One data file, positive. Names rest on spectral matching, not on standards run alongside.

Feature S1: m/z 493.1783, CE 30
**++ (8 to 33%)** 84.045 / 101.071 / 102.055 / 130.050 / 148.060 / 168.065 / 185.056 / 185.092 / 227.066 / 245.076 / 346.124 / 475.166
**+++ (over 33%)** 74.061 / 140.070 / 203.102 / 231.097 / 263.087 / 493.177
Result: Ion C18H29N4O12+, likely [M+H]+ of C18H28N4O12; structure open. Likely class: Polypeptides.
Fragment ions: 493.177 C18H29N4O12+ precursor | 475.166 C18H27N4O11+ | 346.124 C13H20N3O8+ | 263.087 C9H15N2O7+ | 245.076 C9H13N2O6+ | 231.097 C9H15N2O5+ | 227.066 C9H11N2O5+ | 203.102 C8H15N2O4+ | 185.092 C8H13N2O3+ | 185.056 C7H9N2O4+ | 168.065 C8H10NO3+ | 148.060 C5H10NO4+ | 140.070 C7H10NO2+ | 130.050 C5H8NO3+ | 102.055 C4H8NO2+ | 101.071 C4H9N2O+ | 84.045 C4H6NO+ | 74.061 C3H8NO+
Possible structures for C18H28N4O12 [M+H]+ (probability): CC(O)C(N)C(=O)NC(CCC(=O)O)C(=O)NC(CC(=O)O)C(=O)NC(CCC(=O)O)C(=O)O (in silico): 18% | not listed: 82%

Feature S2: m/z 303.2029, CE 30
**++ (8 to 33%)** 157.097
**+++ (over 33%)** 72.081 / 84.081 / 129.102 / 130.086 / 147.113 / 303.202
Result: Ion C13H27N4O4+, likely [M+H]+ of C13H26N4O4; structure open. Likely class: Polypeptides.
Fragment ions: 303.202 C13H27N4O4+ precursor | 157.097 C7H13N2O2+ | 147.113 C6H15N2O2+ | 130.086 C6H12NO2+ | 129.102 C6H13N2O+ | 84.081 C5H10N+ | 72.081 C4H10N+
Possible structures for C13H26N4O4 [M+H]+ (probability): glycylvalyllysine, CC(C)C(NC(=O)CN)C(=O)NC(CCCCN)C(=O)O: 48% | not listed: 52%

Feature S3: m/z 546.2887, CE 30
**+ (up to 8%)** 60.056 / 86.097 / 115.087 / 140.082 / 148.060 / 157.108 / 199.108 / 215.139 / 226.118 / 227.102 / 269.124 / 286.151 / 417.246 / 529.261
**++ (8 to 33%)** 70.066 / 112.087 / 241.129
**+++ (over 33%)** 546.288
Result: Ion C22H40N7O9+, likely [M+H]+ of C22H39N7O9; structure open. Likely class: Polypeptides.
Fragment ions: 546.288 C22H40N7O9+ precursor | 529.261 C22H37N6O9+ | 417.246 C17H33N6O6+ | 286.151 C11H20N5O4+ | 227.102 C10H15N2O4+ | 226.118 C10H16N3O3+ | 215.139 C10H19N2O3+ | 199.108 C9H15N2O3+ | 157.108 C6H13N4O+ | 148.060 C5H10NO4+ | 140.082 C6H10N3O+ | 115.087 C5H11N2O+ | 112.087 C5H10N3+ | 86.097 C5H12N+ | 70.066 C4H8N+

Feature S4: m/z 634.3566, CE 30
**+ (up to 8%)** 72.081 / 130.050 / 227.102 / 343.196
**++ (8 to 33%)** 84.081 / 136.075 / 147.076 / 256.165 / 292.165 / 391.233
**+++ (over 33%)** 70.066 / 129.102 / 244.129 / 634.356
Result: Ion C30H48N7O8+, likely [M+H]+ of C30H47N7O8; structure open. Likely class: Carboxylic acids and derivatives.
Fragment ions: 634.356 C30H48N7O8+ precursor | 391.233 C19H35O8+ | 292.165 C13H20N6O2+• | 256.165 C12H22N3O3+ | 244.129 C10H18N3O4+ | 227.102 C10H15N2O4+ | 147.076 C5H11N2O3+ | 136.075 C8H10NO+ | 130.050 C5H8NO3+ | 129.102 C6H13N2O+ | 84.081 C5H10N+ | 72.081 C4H10N+ | 70.066 C4H8N+
Possible structures for C30H47N7O8 [M+H]+ (probability): CC(C)C(NC(=O)C(CCCCN)NC(=O)C(N)Cc1ccc(O)cc1)C(=O)N1CCCC1C(=O)NC(CCC(N)=O)C(=O)O (in silico): 21% | CC(C)C(NC(=O)C(Cc1ccc(O)cc1)NC(=O)C(N)CCCCN)C(=O)N1CCCC1C(=O)NC(CCC(N)=O)C(=O)O (in silico): 4% | not listed: 75%

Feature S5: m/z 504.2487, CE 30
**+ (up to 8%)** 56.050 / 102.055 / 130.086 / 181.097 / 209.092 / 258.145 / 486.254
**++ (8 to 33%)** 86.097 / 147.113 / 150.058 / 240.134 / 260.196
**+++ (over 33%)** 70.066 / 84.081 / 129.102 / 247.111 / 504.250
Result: Ion C21H38N5O7S+, likely [M+H]+ of C21H37N5O7S; structure open. Likely class: Polypeptides.
Fragment ions: 504.250 C21H38N5O7S+ precursor | 260.196 C12H26N3O3+ | 258.145 C11H20N3O4+ | 247.111 C10H19N2O3S+ | 240.134 C11H18N3O3+ | 209.092 C10H13N2O3+ | 181.097 C9H13N2O2+ | 150.058 C5H12NO2S+ | 147.113 C6H15N2O2+ | 130.086 C6H12NO2+ | 129.102 C6H13N2O+ | 102.055 C4H8NO2+ | 86.097 C5H12N+ | 84.081 C5H10N+ | 70.066 C4H8N+ | 56.050 C3H6N+
Possible structures for C21H37N5O7S [M+H]+ (probability): CSCCC(NC(=O)C1CCCN1C(=O)C(CCC(=O)O)NC(=O)C(N)CCCCN)C(=O)O (in silico): 22% | not listed: 78%

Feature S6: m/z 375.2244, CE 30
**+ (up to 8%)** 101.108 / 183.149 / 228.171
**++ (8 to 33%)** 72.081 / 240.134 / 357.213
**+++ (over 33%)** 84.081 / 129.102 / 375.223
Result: Ion C16H31N4O6+, likely [M+H]+ of C16H30N4O6; structure open.
Fragment ions: 375.223 C16H31N4O6+ precursor | 357.213 C16H29N4O5+ | 240.134 C11H18N3O3+ | 228.171 C11H22N3O2+ | 183.149 C10H19N2O+ | 129.102 C6H13N2O+ | 101.108 C5H13N2+ | 84.081 C5H10N+ | 72.081 C4H10N+
Possible structures for C16H30N4O6 [M+H]+ (probability): Lys-Glu-Val, CC(C)C(NC(=O)C(CCC(=O)O)NC(=O)C(N)CCCCN)C(=O)O: 49% | Glu-Lys-Val, CC(C)C(NC(=O)C(CCCCN)NC(=O)C(N)CCC(=O)O)C(=O)O: 4% | not listed: 47%

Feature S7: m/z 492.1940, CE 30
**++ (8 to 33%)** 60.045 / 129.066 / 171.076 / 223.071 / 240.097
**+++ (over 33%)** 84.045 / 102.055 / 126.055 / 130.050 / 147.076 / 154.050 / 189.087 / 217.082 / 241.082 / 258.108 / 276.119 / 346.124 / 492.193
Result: Ion C18H30N5O11+, likely [M+H]+ of C18H29N5O11; structure open.
Fragment ions: 492.193 C18H30N5O11+ precursor | 346.124 C13H20N3O8+ | 276.119 C10H18N3O6+ | 258.108 C10H16N3O5+ | 241.082 C10H13N2O5+ | 240.097 C10H14N3O4+ | 223.071 C10H11N2O4+ | 217.082 C8H13N2O5+ | 189.087 C7H13N2O4+ | 171.076 C7H11N2O3+ | 154.050 C7H8NO3+ | 147.076 C5H11N2O3+ | 130.050 C5H8NO3+ | 129.066 C5H9N2O2+ | 126.055 C6H8NO2+ | 102.055 C4H8NO2+ | 84.045 C4H6NO+ | 60.045 C2H6NO+

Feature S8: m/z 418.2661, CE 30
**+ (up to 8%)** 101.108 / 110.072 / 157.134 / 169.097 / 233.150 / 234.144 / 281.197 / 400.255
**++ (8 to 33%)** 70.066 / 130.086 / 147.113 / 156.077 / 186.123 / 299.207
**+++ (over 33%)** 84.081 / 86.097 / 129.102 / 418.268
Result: Ion C18H36N5O6+, likely [M+H]+ of C18H35N5O6; structure open.
Fragment ions: 418.268 C18H36N5O6+ precursor | 400.255 C18H34N5O5+ | 299.207 C14H27N4O3+ | 234.144 C9H20N3O4+ | 233.150 C10H21N2O4+ | 186.123 C8H16N3O2+ | 169.097 C8H13N2O2+ | 157.134 C8H17N2O+ | 156.077 C6H10N3O2+ | 147.113 C6H15N2O2+ | 130.086 C6H12NO2+ | 129.102 C6H13N2O+ | 110.072 C5H8N3+ | 101.108 C5H13N2+ | 86.097 C5H12N+ | 84.081 C5H10N+ | 70.066 C4H8N+

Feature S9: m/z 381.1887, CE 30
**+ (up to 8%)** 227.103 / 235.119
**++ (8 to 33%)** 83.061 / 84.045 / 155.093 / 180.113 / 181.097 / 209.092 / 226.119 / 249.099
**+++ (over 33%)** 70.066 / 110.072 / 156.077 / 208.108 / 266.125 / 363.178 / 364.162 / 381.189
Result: Ion C16H25N6O5+, likely [M+H]+ of C16H24N6O5; structure open.
Fragment ions: 381.189 C16H25N6O5+ precursor | 364.162 C16H22N5O5+ | 363.178 C16H23N6O4+ | 266.125 C11H16N5O3+ | 249.099 C11H13N4O3+ | 235.119 C11H15N4O2+ | 227.103 C10H15N2O4+ | 226.119 C10H16N3O3+ | 209.092 C10H13N2O3+ | 208.108 C10H14N3O2+ | 181.097 C9H13N2O2+ | 180.113 C9H14N3O+ | 156.077 C6H10N3O2+ | 155.093 C6H11N4O+ | 110.072 C5H8N3+ | 84.045 C4H6NO+ | 83.061 C4H7N2+ | 70.066 C4H8N+

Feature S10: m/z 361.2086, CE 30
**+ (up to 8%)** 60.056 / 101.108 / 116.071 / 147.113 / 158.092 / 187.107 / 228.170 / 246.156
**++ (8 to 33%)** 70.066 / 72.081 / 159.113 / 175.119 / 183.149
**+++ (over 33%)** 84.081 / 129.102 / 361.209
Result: Ion C15H29N4O6+, likely [M+H]+ of C15H28N4O6; structure open.
Fragment ions: 361.209 C15H29N4O6+ precursor | 228.170 C11H22N3O2+ | 187.107 C8H15N2O3+ | 183.149 C10H19N2O+ | 175.119 C6H15N4O2+ | 159.113 C7H15N2O2+ | 158.092 C6H12N3O2+ | 147.113 C6H15N2O2+ | 129.102 C6H13N2O+ | 116.071 C5H10NO2+ | 101.108 C5H13N2+ | 84.081 C5H10N+ | 72.081 C4H10N+ | 70.066 C4H8N+
Possible structures for C15H28N4O6 [M+H]+ (probability): Lys-Val-Asp, CC(C)C(NC(=O)C(N)CCCCN)C(=O)NC(CC(=O)O)C(=O)O: 49% | not listed: 51%

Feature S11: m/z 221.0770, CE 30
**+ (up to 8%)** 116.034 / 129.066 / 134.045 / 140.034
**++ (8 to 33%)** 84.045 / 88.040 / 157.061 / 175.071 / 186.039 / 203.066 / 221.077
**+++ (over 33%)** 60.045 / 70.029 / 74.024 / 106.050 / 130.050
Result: Ion C7H13N2O6+, likely [M+H]+ of C7H12N2O6; structure open.
Fragment ions: 221.077 C7H13N2O6+ precursor | 203.066 C7H11N2O5+ | 186.039 C7H8NO5+ | 175.071 C6H11N2O4+ | 157.061 C6H9N2O3+ | 140.034 C6H6NO3+ | 134.045 C4H8NO4+ | 130.050 C5H8NO3+ | 129.066 C5H9N2O2+ | 116.034 C4H6NO3+ | 106.050 C3H8NO3+ | 88.040 C3H6NO2+ | 84.045 C4H6NO+ | 74.024 C2H4NO2+ | 70.029 C3H4NO+ | 60.045 C2H6NO+
Possible structures for C7H12N2O6 [M+H]+ (probability): beta-Aspartylserine, NC(CC(=O)NC(CO)C(=O)O)C(=O)O: 37% | Asp-Ser, NC(CC(=O)O)C(=O)NC(CO)C(=O)O: 4% | not listed: 59%

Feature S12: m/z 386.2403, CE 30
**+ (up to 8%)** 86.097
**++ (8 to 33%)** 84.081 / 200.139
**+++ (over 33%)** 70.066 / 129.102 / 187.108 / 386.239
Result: Ion C17H32N5O5+, likely [M+H]+ of C17H31N5O5; structure open. Likely class: Polypeptides.
Fragment ions: 386.239 C17H32N5O5+ precursor | 200.139 C9H18N3O2+ | 187.108 C8H15N2O3+ | 129.102 C6H13N2O+ | 86.097 C5H12N+ | 84.081 C5H10N+ | 70.066 C4H8N+
Possible structures for C17H31N5O5 [M+H]+ (probability): CC(NC(=O)C1CCCN1C(=O)C(C)NC(=O)C(N)CCCCN)C(=O)O (in silico): 14% | CC(N)C(=O)NC(CCCCN)C(=O)N1CCCC1C(=O)NC(C)C(=O)O (in silico): 3% | not listed: 83%

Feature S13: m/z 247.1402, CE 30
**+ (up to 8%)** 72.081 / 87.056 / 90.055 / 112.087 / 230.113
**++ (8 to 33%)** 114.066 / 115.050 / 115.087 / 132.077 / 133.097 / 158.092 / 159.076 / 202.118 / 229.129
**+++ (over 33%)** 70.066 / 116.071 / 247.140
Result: Ion C9H19N4O4+, likely [M+H]+ of C9H18N4O4; structure open. Likely class: Carboxylic acids and derivatives.
Fragment ions: 247.140 C9H19N4O4+ precursor | 230.113 C9H16N3O4+ | 229.129 C9H17N4O3+ | 202.118 C8H16N3O3+ | 159.076 C6H11N2O3+ | 158.092 C6H12N3O2+ | 133.097 C5H13N2O2+ | 132.077 C4H10N3O2+ | 116.071 C5H10NO2+ | 115.087 C5H11N2O+ | 115.050 C4H7N2O2+ | 114.066 C4H8N3O+ | 112.087 C5H10N3+ | 90.055 C3H8NO2+ | 87.056 C3H7N2O+ | 72.081 C4H10N+ | 70.066 C4H8N+
Possible structures for C9H18N4O4 [M+H]+ (probability): N-omega-carboxyethyl-arginine, CC(NC(N)=NCCCC(N)C(=O)O)C(=O)O: 30% | CC(O)C(=O)NC(=N)NCCCC(N)C(=O)O (in silico): 5% | not listed: 65%

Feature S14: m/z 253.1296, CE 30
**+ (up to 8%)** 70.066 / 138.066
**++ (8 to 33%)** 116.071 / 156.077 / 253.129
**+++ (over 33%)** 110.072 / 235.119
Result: Composition C11H17N4O3+; not identified further. Likely class: Carboxylic acids and derivatives.
Fragment ions: 253.129 C11H17N4O3+ precursor | 235.119 C11H15N4O2+ | 156.077 C6H10N3O2+ | 138.066 C6H8N3O+ | 116.071 C5H10NO2+ | 110.072 C5H8N3+ | 70.066 C4H8N+

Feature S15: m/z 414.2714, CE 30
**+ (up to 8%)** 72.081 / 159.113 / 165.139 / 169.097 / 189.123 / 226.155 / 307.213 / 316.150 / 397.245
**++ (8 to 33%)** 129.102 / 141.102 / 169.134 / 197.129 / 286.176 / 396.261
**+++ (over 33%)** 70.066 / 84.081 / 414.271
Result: Ion C19H36N5O5+, likely [M+H]+ of C19H35N5O5; structure open. Likely class: Polypeptides.
Fragment ions: 414.271 C19H36N5O5+ precursor | 397.245 C19H33N4O5+ | 396.261 C19H34N5O4+ | 307.213 C16H27N4O2+ | 286.176 C13H24N3O4+ | 226.155 C11H20N3O2+ | 197.129 C10H17N2O2+ | 189.123 C8H17N2O3+ | 169.134 C9H17N2O+ | 169.097 C8H13N2O2+ | 165.139 C10H17N2+ | 159.113 C7H15N2O2+ | 141.102 C7H13N2O+ | 129.102 C6H13N2O+ | 84.081 C5H10N+ | 72.081 C4H10N+ | 70.066 C4H8N+
Possible structures for C19H35N5O5 [M+H]+ (probability): CC(NC(=O)C(NC(=O)C1CCCN1C(=O)C(N)CCCCN)C(C)C)C(=O)O (in silico): 20% | not listed: 80%

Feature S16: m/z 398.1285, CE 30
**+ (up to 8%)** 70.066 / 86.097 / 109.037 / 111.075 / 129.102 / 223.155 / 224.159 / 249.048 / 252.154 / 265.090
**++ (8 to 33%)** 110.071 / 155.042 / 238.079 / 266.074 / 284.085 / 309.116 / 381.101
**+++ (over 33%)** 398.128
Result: Ion C13H21N5NaO8+, likely [M+Na]+ of C13H21N5O8; structure open. Another ion of the same compound would help confirm this.
Fragment ions: 398.128 C13H21N5NaO8+ precursor | 381.101 C13H18N4NaO8+ | 309.116 C11H18N4NaO5+ | 223.155 C11H19N4O+ | 155.042 C4H8N2NaO3+ | 129.102 C6H13N2O+ | 110.071 C5H8N3+ | 109.037 C3H6N2NaO+ | 86.097 C5H12N+ | 70.066 C4H8N+

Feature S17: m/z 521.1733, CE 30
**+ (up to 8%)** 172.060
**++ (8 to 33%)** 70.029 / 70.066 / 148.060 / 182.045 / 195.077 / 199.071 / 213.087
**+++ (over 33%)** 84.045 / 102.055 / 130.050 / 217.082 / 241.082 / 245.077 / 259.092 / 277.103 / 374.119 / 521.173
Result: Ion C19H29N4O13+, likely [M+H]+ of C19H28N4O13; structure open.
Fragment ions: 521.173 C19H29N4O13+ precursor | 374.119 C14H20N3O9+ | 277.103 C10H17N2O7+ | 259.092 C10H15N2O6+ | 245.077 C9H13N2O6+ | 241.082 C10H13N2O5+ | 217.082 C8H13N2O5+ | 213.087 C9H13N2O4+ | 199.071 C8H11N2O4+ | 195.077 C9H11N2O3+ | 182.045 C8H8NO4+ | 172.060 C7H10NO4+ | 148.060 C5H10NO4+ | 130.050 C5H8NO3+ | 102.055 C4H8NO2+ | 84.045 C4H6NO+ | 70.066 C4H8N+ | 70.029 C3H4NO+

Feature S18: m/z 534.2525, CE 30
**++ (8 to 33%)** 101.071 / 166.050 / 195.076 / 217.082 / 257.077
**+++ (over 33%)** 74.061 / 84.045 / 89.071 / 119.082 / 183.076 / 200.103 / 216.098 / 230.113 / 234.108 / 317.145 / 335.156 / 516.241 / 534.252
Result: Ion C20H36N7O10+; neutral C20H35N7O10, RDBE 7; structure open.
Fragment ions: 534.252 C20H36N7O10+ precursor | 516.241 C20H34N7O9+ | 335.156 C12H23N4O7+ | 257.077 C10H13N2O6+ | 234.108 C8H16N3O5+ | 230.113 C9H16N3O4+ | 217.082 C8H13N2O5+ | 216.098 C8H14N3O4+ | 200.103 C8H14N3O3+ | 195.076 C9H11N2O3+ | 183.076 C8H11N2O3+ | 166.050 C8H8NO3+ | 119.082 C4H11N2O2+ | 101.071 C4H9N2O+ | 89.071 C3H9N2O+ | 84.045 C4H6NO+ | 74.061 C3H8NO+

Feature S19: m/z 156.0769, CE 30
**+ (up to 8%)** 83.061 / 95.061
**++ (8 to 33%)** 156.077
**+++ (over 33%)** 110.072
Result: [M+H]+, C6H9N3O2, NC(Cc1cnc[nH]1)C(=O)O, histidine [level 2]. Compound class: Organic acids and derivatives > Carboxylic acids and derivatives.
Fragment ions: 156.077 C6H10N3O2+ precursor | 110.072 C5H8N3+ histidine immonium | 95.061 C5H7N2+ | 83.061 C4H7N2+ (*Cc1cnc[nH]1)

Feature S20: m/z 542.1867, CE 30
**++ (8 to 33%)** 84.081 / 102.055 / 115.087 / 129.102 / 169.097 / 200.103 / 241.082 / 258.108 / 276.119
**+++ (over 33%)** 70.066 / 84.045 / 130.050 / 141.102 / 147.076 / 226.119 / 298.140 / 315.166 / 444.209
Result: Ion C18H33N5O12P+, likely [M+H]+ of C18H32N5O12P; structure open. Likely class: Polypeptides.
Fragment ions: 444.209 C18H30N5O8+ | 298.140 C13H20N3O5+ | 276.119 C10H18N3O6+ | 258.108 C10H16N3O5+ | 241.082 C10H13N2O5+ | 226.119 C10H16N3O3+ | 200.103 C8H14N3O3+ | 169.097 C8H13N2O2+ | 147.076 C5H11N2O3+ | 141.102 C7H13N2O+ | 130.050 C5H8NO3+ | 129.102 C6H13N2O+ | 115.087 C5H11N2O+ | 102.055 C4H8NO2+ | 84.081 C5H10N+ | 84.045 C4H6NO+ | 70.066 C4H8N+

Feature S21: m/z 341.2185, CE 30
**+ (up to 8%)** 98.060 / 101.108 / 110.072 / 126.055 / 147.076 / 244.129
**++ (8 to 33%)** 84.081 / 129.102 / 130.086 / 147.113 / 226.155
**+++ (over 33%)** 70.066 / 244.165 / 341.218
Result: [M+H]+ of prolylprolyllysine (C16H28N4O4); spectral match. NCCCCC(NC(=O)C1CCCN1C(=O)C1CCCN1)C(=O)O. Compound class: Organic Polymers / Polypeptides.
Fragment ions: 341.218 C16H29N4O4+ precursor | 244.165 C11H22N3O3+ (*N1CCCC1C(=O)NC(CCCCN)C(=O)O) | 226.155 C11H20N3O2+ | 147.113 C6H15N2O2+ (*NC(CCCCN)C(=O)O) | 130.086 C6H12NO2+ (*C(CCCCN)C(=O)O) | 129.102 C6H13N2O+ | 126.055 C6H8NO2+ | 110.072 C5H8N3+ | 101.108 C5H13N2+ | 98.060 C5H8NO+ (*C(=O)C1CCCN1) | 84.081 C5H10N+ | 70.066 C4H8N+ pyrrolinium (proline/pyrrolidine immonium)

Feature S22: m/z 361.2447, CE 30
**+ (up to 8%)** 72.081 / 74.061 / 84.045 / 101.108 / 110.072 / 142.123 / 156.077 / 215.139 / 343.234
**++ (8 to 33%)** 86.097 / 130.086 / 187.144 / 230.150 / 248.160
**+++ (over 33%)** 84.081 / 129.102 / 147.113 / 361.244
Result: Ion C16H33N4O5+, likely [M+H]+ of C16H32N4O5; structure open. Likely class: Polypeptides.
Fragment ions: 361.244 C16H33N4O5+ precursor | 343.234 C16H31N4O4+ | 248.160 C10H22N3O4+ | 230.150 C10H20N3O3+ | 215.139 C10H19N2O3+ | 187.144 C9H19N2O2+ | 156.077 C6H10N3O2+ | 147.113 C6H15N2O2+ | 142.123 C8H16NO+ | 130.086 C6H12NO2+ | 129.102 C6H13N2O+ | 110.072 C5H8N3+ | 101.108 C5H13N2+ | 86.097 C5H12N+ | 84.081 C5H10N+ | 84.045 C4H6NO+ | 74.061 C3H8NO+ | 72.081 C4H10N+
Possible structures for C16H32N4O5 [M+H]+ (probability): isoleucylthreonyllysine, CCC(C)C(N)C(=O)NC(C(=O)NC(CCCCN)C(=O)O)C(C)O: 47% | leucylthreonyllysine, CC(C)CC(N)C(=O)NC(C(=O)NC(CCCCN)C(=O)O)C(C)O: 5% | not listed: 48%

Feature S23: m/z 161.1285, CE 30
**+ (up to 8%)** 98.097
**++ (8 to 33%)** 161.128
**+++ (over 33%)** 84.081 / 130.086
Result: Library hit: N-Methyllysine; C7H16N2O2; [M+H]+; CNCCCCC(N)C(=O)O. Class: Carboxylic acids and derivatives.
Fragment ions: 161.128 C7H17N2O2+ precursor | 130.086 C6H12NO2+ | 98.097 C6H12N+ | 84.081 C5H10N+

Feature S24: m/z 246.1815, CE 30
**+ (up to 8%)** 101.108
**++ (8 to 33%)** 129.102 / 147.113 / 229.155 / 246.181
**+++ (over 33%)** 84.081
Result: Ion C11H24N3O3+, likely [M+H]+ of C11H23N3O3; structure open. Likely class: Carboxylic acids and derivatives.
Fragment ions: 246.181 C11H24N3O3+ precursor | 229.155 C11H21N2O3+ | 147.113 C6H15N2O2+ | 129.102 C6H13N2O+ | 101.108 C5H13N2+ | 84.081 C5H10N+
Possible structures for C11H23N3O3 [M+H]+ (probability): Lysylvaline, CC(C)C(NC(=O)C(N)CCCCN)C(=O)O: 30% | Valyllysine, CC(C)C(N)C(=O)NC(CCCCN)C(=O)O: 5% | not listed: 65%

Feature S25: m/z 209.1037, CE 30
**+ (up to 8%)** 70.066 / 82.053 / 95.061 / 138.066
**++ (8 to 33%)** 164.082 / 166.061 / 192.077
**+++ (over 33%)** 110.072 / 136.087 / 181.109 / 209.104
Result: Composition C9H13N4O2+; not identified further. Likely class: Carboxylic acids and derivatives.
Fragment ions: 209.104 C9H13N4O2+ precursor | 192.077 C9H10N3O2+ | 181.109 C8H13N4O+ | 166.061 C7H8N3O2+ | 164.082 C8H10N3O+ | 138.066 C6H8N3O+ | 136.087 C7H10N3+ | 110.072 C5H8N3+ | 95.061 C5H7N2+ | 70.066 C4H8N+

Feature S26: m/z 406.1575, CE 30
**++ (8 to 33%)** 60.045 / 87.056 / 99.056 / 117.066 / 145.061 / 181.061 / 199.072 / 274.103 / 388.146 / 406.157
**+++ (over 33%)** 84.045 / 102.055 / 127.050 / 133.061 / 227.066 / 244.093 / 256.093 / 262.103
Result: Ion C14H24N5O9+, likely [M+H]+ of C14H23N5O9; structure open. Likely class: Polypeptides.
Fragment ions: 406.157 C14H24N5O9+ precursor | 388.146 C14H22N5O8+ | 274.103 C10H16N3O6+ | 262.103 C9H16N3O6+ | 256.093 C10H14N3O5+ | 244.093 C9H14N3O5+ | 227.066 C9H11N2O5+ | 199.072 C8H11N2O4+ | 181.061 C8H9N2O3+ | 145.061 C5H9N2O3+ | 133.061 C4H9N2O3+ | 127.050 C5H7N2O2+ | 117.066 C4H9N2O2+ | 102.055 C4H8NO2+ | 99.056 C4H7N2O+ | 87.056 C3H7N2O+ | 84.045 C4H6NO+ | 60.045 C2H6NO+
Possible structures for C14H23N5O9 [M+H]+ (probability): NCC(=O)NC(CO)C(=O)NC(CCC(=O)O)C(=O)NC(CC(N)=O)C(=O)O (in silico): 20% | not listed: 80%

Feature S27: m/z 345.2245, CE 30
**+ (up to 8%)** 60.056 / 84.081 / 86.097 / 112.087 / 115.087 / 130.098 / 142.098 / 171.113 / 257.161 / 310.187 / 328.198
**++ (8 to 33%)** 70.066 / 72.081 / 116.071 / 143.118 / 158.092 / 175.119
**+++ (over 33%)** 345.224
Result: Ion C14H29N6O4+, likely [M+H]+ of C14H28N6O4; structure open. Likely class: Polypeptides.
Fragment ions: 345.224 C14H29N6O4+ precursor | 328.198 C14H26N5O4+ | 257.161 C11H21N4O3+ | 175.119 C6H15N4O2+ | 171.113 C8H15N2O2+ | 158.092 C6H12N3O2+ | 143.118 C7H15N2O+ | 142.098 C6H12N3O+ | 130.098 C5H12N3O+ | 116.071 C5H10NO2+ | 115.087 C5H11N2O+ | 112.087 C5H10N3+ | 86.097 C5H12N+ | 84.081 C5H10N+ | 72.081 C4H10N+ | 70.066 C4H8N+
Possible structures for C14H28N6O4 [M+H]+ (probability): alanylvalylarginine, CC(N)C(=O)NC(C(=O)NC(CCCN=C(N)N)C(=O)O)C(C)C: 38% | not listed: 62%

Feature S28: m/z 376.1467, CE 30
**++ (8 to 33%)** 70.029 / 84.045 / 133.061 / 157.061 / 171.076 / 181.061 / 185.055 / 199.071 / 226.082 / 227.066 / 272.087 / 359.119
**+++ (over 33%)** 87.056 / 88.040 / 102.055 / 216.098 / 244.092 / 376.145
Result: Ion C13H22N5O8+, likely [M+H]+ of C13H21N5O8; structure open.
Fragment ions: 376.145 C13H22N5O8+ precursor | 272.087 C10H14N3O6+ | 244.092 C9H14N3O5+ | 227.066 C9H11N2O5+ | 226.082 C9H12N3O4+ | 216.098 C8H14N3O4+ | 199.071 C8H11N2O4+ | 185.055 C7H9N2O4+ | 181.061 C8H9N2O3+ | 171.076 C7H11N2O3+ | 157.061 C6H9N2O3+ | 133.061 C4H9N2O3+ | 102.055 C4H8NO2+ | 88.040 C3H6NO2+ | 87.056 C3H7N2O+ | 84.045 C4H6NO+ | 70.029 C3H4NO+

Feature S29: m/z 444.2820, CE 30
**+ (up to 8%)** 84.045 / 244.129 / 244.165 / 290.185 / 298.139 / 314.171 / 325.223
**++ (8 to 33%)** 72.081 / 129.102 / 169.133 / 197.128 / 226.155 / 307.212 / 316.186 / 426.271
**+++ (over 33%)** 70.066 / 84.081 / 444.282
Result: Ion C20H38N5O6+, likely [M+H]+ of C20H37N5O6; structure open.
Fragment ions: 444.282 C20H38N5O6+ precursor | 426.271 C20H36N5O5+ | 325.223 C16H29N4O3+ | 316.186 C14H26N3O5+ | 314.171 C14H24N3O5+ | 307.212 C15H31O6+ | 298.139 C13H20N3O5+ | 244.165 C11H22N3O3+ | 244.129 C10H18N3O4+ | 226.155 C11H20N3O2+ | 197.128 C10H17N2O2+ | 169.133 C9H17N2O+ | 129.102 C6H13N2O+ | 84.081 C5H10N+ | 84.045 C4H6NO+ | 72.081 C4H10N+ | 70.066 C4H8N+
Possible structures for C20H37N5O6 [M+H]+ (probability): CC(C)C(NC(=O)C1CCCN1C(=O)C(N)CCCCN)C(=O)NC(C(=O)O)C(C)O (in silico): 21% | not listed: 79%
